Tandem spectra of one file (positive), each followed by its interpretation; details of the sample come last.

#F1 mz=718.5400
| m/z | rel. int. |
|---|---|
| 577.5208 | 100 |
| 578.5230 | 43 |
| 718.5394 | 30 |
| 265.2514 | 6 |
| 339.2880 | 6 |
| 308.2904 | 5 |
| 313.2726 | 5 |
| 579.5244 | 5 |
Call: Main product ions: 577.5208 C37H69O4+, 339.2880 C21H39O3+, 265.2514 C18H33O+. Fragments are those of a phosphatidylethanolamine. Mass fits PE 34:1, C39H76NO8P, as [M+H]+. Only the total of carbons and double bonds is known. Eluted at 799 s.

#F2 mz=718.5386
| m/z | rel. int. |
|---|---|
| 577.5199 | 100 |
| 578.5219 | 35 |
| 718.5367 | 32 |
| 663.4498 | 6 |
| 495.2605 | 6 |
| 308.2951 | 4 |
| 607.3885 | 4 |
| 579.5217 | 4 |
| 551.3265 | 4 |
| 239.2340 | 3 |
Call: Peaks explained: 577.5199 C37H69O4+, 308.2951 C20H38NO+. phosphatidylethanolamine; PE 34:1; C39H76NO8P; [M+H]+. Eluted at 801 s.

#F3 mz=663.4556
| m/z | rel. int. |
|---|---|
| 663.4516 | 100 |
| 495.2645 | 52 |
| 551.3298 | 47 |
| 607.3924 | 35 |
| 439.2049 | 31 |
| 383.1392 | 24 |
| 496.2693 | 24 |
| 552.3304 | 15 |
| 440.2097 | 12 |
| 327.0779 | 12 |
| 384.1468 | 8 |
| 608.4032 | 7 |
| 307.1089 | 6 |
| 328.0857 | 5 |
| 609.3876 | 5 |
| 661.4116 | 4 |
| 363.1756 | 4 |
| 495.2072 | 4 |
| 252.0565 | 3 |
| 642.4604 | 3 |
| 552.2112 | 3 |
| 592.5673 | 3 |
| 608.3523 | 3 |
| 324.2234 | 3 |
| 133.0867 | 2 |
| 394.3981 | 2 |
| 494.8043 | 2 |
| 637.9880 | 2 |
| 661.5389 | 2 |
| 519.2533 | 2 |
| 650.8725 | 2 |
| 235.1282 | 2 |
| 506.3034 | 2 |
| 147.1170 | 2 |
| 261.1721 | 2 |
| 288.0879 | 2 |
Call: [M+H]+ of C42H63O4P. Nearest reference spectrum Tris(2,4-di-tert-butylphenyl)phosphate, CC(C)(C)c1ccc(OP(=O)(Oc2ccc(C(C)(C)C)cc2C(C)(C)C)Oc2ccc(C(C)(C)C)cc2C(C)(C)C)c(C(C)(C)C)c1; the fit is partial, so an isomer is as likely. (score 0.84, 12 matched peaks). Eluted at 804 s.

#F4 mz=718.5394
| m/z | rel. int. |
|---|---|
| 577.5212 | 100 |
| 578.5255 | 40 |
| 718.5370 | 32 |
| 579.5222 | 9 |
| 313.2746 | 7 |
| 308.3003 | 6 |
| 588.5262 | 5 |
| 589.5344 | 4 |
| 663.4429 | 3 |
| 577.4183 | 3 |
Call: Fragments are those of a phosphatidylethanolamine. Mass fits PE 34:1, C39H76NO8P, as [M+H]+. Eluted at 807 s.

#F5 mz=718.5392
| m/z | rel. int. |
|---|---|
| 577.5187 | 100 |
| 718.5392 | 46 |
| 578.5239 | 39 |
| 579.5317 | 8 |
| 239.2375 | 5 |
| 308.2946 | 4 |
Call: Peaks explained: 579.5317 C37H71O4+, 577.5187 C37H69O4+. Lipid: PE 34:1 (C39H76NO8P, [M+H]+). Only the total of carbons and double bonds is known. Eluted at 809 s.

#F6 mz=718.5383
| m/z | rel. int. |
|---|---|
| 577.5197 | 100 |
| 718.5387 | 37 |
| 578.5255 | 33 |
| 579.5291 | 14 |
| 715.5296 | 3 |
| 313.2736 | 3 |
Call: Level 3: PE 34:1 | C39H76NO8P | [M+H]+. Only the total of carbons and double bonds is known. Eluted at 811 s.

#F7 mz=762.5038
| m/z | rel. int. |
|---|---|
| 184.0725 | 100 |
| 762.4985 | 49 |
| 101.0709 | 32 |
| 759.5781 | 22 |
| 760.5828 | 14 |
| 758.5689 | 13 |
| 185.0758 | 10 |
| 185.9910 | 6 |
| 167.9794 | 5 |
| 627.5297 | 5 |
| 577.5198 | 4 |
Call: Fragment formulas: 627.5297 C41H71O4+, 184.0725 C5H15NO4P+. The ion is best explained as C43H73NO8P+. Eluted at 825 s.

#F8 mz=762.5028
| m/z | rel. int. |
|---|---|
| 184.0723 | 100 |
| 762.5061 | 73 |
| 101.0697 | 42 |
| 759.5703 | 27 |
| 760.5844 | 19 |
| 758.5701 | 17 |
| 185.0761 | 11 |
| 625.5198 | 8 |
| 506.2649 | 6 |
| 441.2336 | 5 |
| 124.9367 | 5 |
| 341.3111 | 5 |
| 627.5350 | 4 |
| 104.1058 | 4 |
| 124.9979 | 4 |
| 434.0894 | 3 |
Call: Fragments: 625.5198 C41H69O4+, 506.2649 C27H41NO6P+, 184.0723 C5H15NO4P+. Precursor ion composition C43H73NO8P+; no structure assigned. Eluted at 828 s.

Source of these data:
Organism: Mus musculus
Mass spectrometer: Bruker impact HD (Q-TOF)
Study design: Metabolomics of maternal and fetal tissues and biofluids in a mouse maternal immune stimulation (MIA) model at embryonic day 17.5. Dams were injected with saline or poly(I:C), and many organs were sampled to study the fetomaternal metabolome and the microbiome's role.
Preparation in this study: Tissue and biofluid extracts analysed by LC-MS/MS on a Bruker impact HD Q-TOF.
This injection: time: embryonic day 17.5
Study: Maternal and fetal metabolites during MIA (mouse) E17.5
